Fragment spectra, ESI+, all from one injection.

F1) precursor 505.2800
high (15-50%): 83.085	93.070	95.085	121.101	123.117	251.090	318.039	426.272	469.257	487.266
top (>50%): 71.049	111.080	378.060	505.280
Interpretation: Fragments: 111.080 C7H11O+, 71.049 C4H7O+. Composition C28H41O8+; not identified further. Estimated probability 0.93. Retention time: 4.5 min.

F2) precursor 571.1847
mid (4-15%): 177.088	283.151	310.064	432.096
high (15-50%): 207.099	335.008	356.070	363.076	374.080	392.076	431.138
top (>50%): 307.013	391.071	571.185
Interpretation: Best formula C25H24F2N8O6 as [M+H]+; not identified further. Retention time: 4.5 min.

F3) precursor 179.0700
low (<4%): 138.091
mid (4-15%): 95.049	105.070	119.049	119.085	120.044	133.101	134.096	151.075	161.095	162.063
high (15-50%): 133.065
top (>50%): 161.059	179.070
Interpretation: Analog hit: 3,4-dihydroxyphenylglycol | OCC(O)c1ccc(O)c(O)c1 | [M+H-H2O]+ | delta +26.0157 | +C2H2. Ion formula C10H11O3+. The formula is firmer than the structure. Retention time: 4.5 min.

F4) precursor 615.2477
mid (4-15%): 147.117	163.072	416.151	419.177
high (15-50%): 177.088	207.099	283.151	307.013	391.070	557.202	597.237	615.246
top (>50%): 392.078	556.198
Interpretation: Formula C36H33F3N2O4 ([M+H]+), rings plus double bonds: 20. No structure assigned. Retention time: 4.5 min.

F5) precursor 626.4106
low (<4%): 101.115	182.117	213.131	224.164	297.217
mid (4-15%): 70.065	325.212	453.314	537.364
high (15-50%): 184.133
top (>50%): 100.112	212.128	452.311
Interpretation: Main product ions: 452.311 C24H42N3O5+, 212.128 C11H18NO3+, 100.112 C6H14N+. C31H56N5O8+; most likely C31H55N5O8 as [M+H]+. No structure assigned. Estimated probability 0.94. Retention time: 4.6 min.

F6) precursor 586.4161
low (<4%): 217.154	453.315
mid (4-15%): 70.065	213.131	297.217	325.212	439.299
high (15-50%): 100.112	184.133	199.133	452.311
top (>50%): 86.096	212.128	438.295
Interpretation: Main product ions: 452.311 C24H42N3O5+, 438.295 C23H40N3O5+, 212.128 C11H18NO3+, 184.133 C10H18NO2+, 100.112 C6H14N+, 86.096 C5H12N+. C29H56N5O7+; most likely C29H52N4O7 as [M+NH4]+. No structure assigned. Estimated probability 0.91. Retention time: 4.6 min.

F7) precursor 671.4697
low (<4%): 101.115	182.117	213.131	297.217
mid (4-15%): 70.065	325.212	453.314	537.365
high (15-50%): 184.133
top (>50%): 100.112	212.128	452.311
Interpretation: C33H63N6O8+; most likely C33H59N5O8 as [M+NH4]+. No structure assigned. Estimated probability 0.92. Retention time: 4.6 min.

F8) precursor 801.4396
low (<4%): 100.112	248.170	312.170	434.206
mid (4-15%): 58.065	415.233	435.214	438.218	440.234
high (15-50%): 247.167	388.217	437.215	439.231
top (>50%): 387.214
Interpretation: No confident match or formula. Retention time: 4.6 min.

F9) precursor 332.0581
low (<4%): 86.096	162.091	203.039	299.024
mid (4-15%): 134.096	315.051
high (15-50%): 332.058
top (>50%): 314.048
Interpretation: Best ion formula, uncertain: C16H14NO5S+. Estimated probability 0.51. Retention time: 4.6 min.
Possible structures for C16H13NO5S [M+H]+ (probability): Altenusinoide B, COc1cc(O)c(C(=O)O)c(-c2cc(O)c3ncsc3c2C)c1, p=0.17; Altenusinoide A, COc1cc(O)c(C(=O)O)c(-c2c(C)cc(O)c3ncsc23)c1, p=0.10; something else, p=0.73

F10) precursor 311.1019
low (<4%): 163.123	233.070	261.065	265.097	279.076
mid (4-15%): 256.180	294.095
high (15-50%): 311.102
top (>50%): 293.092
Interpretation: C17H15N2O4+; most likely C17H14N2O4 as [M+H]+. No structure assigned. Estimated probability 0.85. Retention time: 4.6 min.
Possible structures for C17H14N2O4 [M+H]+ (probability): COc1cc(C=Cc2nc3c(C(=O)O)cccc3[nH]2)ccc1O, p=0.41; something else, p=0.59

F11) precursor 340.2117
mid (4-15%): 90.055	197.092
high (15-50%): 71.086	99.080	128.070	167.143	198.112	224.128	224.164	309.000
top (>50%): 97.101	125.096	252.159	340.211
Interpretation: Composition C18H30NO5+; not identified further. Estimated probability 0.97. Retention time: 4.7 min.

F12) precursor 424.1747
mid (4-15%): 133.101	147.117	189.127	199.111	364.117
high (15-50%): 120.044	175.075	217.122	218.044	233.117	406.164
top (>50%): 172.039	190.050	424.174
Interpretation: Fragments: 190.050 C10H8NO3+, 175.075 C11H11O2+, 172.039 C10H6NO2+, 120.044 C7H6NO+. C24H26NO6+; most likely C24H25NO6 as [M+H]+. No structure assigned. Estimated probability 0.89. Retention time: 4.7 min.

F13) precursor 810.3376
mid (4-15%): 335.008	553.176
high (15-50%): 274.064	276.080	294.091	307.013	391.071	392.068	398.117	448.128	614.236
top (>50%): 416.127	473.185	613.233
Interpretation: Unknown. Retention time: 4.8 min.

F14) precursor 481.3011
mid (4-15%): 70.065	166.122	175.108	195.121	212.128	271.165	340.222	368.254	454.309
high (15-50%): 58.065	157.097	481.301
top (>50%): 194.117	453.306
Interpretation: Main product ions: 453.306 C23H41N4O5+, 194.117 C11H16NO2+, 157.097 C7H13N2O2+. C24H41N4O6+; most likely C24H40N4O6 as [M+H]+. No structure assigned. Likely class: Peptidomimetics. Estimated probability 1.00. Retention time: 4.8 min.

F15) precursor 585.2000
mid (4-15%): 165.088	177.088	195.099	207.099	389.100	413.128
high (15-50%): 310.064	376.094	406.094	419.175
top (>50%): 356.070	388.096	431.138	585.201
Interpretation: No confident match or formula. Retention time: 4.8 min.

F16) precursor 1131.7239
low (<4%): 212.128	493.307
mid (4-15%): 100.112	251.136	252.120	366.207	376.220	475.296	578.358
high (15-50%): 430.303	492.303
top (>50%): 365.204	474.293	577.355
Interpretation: Composition C56H100N8NaO14+; not identified further. Likely class: Carboxylic acids and derivatives. Estimated probability 0.94. Retention time: 4.8 min.

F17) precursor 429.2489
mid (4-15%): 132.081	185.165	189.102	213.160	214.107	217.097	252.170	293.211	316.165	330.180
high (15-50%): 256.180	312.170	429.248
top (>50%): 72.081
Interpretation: Composition C23H33N4O4+; not identified further. Estimated probability 0.93. Retention time: 4.9 min.

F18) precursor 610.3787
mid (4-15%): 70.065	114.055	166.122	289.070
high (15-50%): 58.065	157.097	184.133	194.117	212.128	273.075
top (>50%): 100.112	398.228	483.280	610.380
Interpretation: Main product ions: 483.280 C23H39N4O7+, 398.228 C19H32N3O6+. C30H52N5O8+; most likely C30H51N5O8 as [M+H]+. No structure assigned. Estimated probability 0.96. Retention time: 4.9 min.

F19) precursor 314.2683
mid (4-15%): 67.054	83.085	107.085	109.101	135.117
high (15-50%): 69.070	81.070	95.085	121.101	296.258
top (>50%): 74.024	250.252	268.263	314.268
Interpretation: Composition C18H36NO3+; not identified further. Estimated probability 1.00. Retention time: 4.9 min.

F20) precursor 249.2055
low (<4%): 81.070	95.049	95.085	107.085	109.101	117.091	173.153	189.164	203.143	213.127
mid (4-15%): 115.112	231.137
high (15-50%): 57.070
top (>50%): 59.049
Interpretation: Assigned ions: 115.112 C7H15O+, 59.049 C3H7O+, 57.070 C4H9+. C13H29O4+; most likely C13H28O4 as [M+H]+. No structure assigned. Likely class: Organooxygen compounds. Estimated probability 0.96. Retention time: 4.9 min.
Possible structures for C13H28O4 [M+H]+ (probability): 2-[2-(2-butoxypropoxy)propoxy]propan-1-ol, CCCCOC(C)COC(C)COC(C)CO, p=0.06; 3-[3-(3-butoxypropoxy)propoxy]propan-1-ol, CCCCOCCCOCCCOCCCO, p=0.06; something else, p=0.88

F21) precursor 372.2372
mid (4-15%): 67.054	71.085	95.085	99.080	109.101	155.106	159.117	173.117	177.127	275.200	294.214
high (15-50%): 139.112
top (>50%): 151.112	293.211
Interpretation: Composition C19H34NO6+; not identified further. This ion alone may not settle the call. Estimated probability 0.93. Retention time: 4.9 min.

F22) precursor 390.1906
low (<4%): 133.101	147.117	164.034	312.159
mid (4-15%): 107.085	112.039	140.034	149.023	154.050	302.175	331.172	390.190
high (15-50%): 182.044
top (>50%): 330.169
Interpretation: Peaks explained: 330.169 C19H24NO4+, 182.044 C8H8NO4+, 149.023 C8H5O3+. C21H28NO6+; most likely C21H27NO6 as [M+H]+. No structure assigned. Estimated probability 0.91. Retention time: 4.9 min.

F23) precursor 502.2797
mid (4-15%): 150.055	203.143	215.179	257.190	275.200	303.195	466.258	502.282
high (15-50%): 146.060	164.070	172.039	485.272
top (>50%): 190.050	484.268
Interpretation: Peaks explained: 484.268 C28H38NO6+, 190.050 C10H8NO3+, 172.039 C10H6NO2+. Composition C28H40NO7+; not identified further. Estimated probability 0.97. Retention time: 4.9 min.

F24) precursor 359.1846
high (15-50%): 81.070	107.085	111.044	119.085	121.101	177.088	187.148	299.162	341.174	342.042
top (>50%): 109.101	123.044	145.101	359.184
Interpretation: Composition C21H27O5+; not identified further. Estimated probability 1.00. Retention time: 5.0 min.

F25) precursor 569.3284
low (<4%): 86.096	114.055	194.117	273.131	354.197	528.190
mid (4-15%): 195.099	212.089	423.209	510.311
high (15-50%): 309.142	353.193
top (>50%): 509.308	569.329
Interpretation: C28H50NaO10+; most likely C28H50O10 as [M+Na]+. No structure assigned. Likely class: Prenol lipids. Estimated probability 0.97. Retention time: 5.0 min.
Possible structures for C28H50O10 [M+Na]+ (probability): Cosmosporaside H, CC(=O)OC(CC(O)C(C)(O)CCC=C(C)C)C(C)=CCOC(C(O)CO)C(O)C(CO)OCC=C(C)C, p=0.18; something else, p=0.82

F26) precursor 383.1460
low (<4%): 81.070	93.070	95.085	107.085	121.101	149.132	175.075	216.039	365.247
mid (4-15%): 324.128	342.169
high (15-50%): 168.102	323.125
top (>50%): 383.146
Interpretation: C20H24NaO6+; most likely C20H24O6 as [M+Na]+. No structure assigned. Estimated probability 0.97. Retention time: 5.0 min.

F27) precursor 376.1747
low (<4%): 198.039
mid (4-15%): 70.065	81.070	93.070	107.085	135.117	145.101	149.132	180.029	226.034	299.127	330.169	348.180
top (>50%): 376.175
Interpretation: Peaks explained: 348.180 C19H26NO5+, 149.132 C11H17+, 70.065 C4H8N+. C20H26NO6+; most likely C20H25NO6 as [M+H]+. No structure assigned. Estimated probability 0.81. Retention time: 5.0 min.

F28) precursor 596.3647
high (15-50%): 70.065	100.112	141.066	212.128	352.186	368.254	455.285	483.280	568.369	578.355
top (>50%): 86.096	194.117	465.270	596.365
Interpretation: Peaks explained: 465.270 C23H37N4O6+, 455.285 C22H39N4O6+, 194.117 C11H16NO2+, 86.096 C5H12N+. C29H50N5O8+; most likely C29H49N5O8 as [M+H]+. No structure assigned. Likely class: Peptidomimetics. Estimated probability 0.99. Retention time: 5.1 min.
Possible structures for C29H49N5O8 [M+H]+ (probability): CCC(C)C1NC(=O)C2CCCN2C(=O)C(CC(C)C)OC(=O)CCNC(=O)C(CO)NC(=O)C(C(C)C)N(C)C1=O (in silico), p=0.07; CCC(C)C1NC(=O)C2CCCN2C(=O)C(C(C)CC)OC(=O)CCNC(=O)C(CO)NC(=O)C(C(C)C)N(C)C1=O (in silico), p=0.05; something else, p=0.88

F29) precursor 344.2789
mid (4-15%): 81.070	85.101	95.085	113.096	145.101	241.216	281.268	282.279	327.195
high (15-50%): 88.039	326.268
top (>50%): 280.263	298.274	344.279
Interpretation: Composition C19H38NO4+; not identified further. Estimated probability 1.00. Retention time: 5.1 min.

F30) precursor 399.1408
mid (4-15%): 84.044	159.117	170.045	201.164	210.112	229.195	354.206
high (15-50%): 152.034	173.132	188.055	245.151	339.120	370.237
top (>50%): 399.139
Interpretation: C20H24NaO7+; most likely C20H24O7 as [M+Na]+. No structure assigned. Estimated probability 0.98. Retention time: 5.1 min.

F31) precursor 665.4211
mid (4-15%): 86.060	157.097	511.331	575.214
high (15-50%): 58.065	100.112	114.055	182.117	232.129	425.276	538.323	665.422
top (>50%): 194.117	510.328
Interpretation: Fragment formulas: 538.323 C26H44N5O7+, 510.328 C25H44N5O6+, 232.129 C9H18N3O4+, 194.117 C11H16NO2+, 182.117 C10H16NO2+, 114.055 C5H8NO2+. C33H57N6O8+; most likely C33H56N6O8 as [M+H]+. No structure assigned. Likely class: Peptidomimetics. Estimated probability 0.97. Retention time: 5.2 min.

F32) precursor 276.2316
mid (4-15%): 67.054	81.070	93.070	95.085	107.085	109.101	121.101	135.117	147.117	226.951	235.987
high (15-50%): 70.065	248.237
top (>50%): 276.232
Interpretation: Best ion formula, uncertain: C18H30NO+. Estimated probability 0.78. Retention time: 5.2 min.

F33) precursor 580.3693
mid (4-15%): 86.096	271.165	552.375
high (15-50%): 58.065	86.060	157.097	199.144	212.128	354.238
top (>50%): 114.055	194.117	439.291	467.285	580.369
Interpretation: [M+H]+, C29H49N5O7, CC(C)CC1OC(=O)CCNC(=O)C(C)N(C)C(=O)C(C(C)C)N(C)C(=O)C(C(C)C)NC(=O)C2CCCN2C1=O, destruxin B2 [level 2]. Compound class: Peptidomimetics. Retention time: 5.3 min.

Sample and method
Acquired on: Q Exactive
Preparation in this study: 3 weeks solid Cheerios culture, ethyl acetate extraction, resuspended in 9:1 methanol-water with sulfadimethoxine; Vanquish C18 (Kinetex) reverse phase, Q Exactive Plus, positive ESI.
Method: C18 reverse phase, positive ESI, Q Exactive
Run type: pooled QC
Project: Chemical and Genetic Fungal Diversity
Tags: LCMS, ALTERNARIA
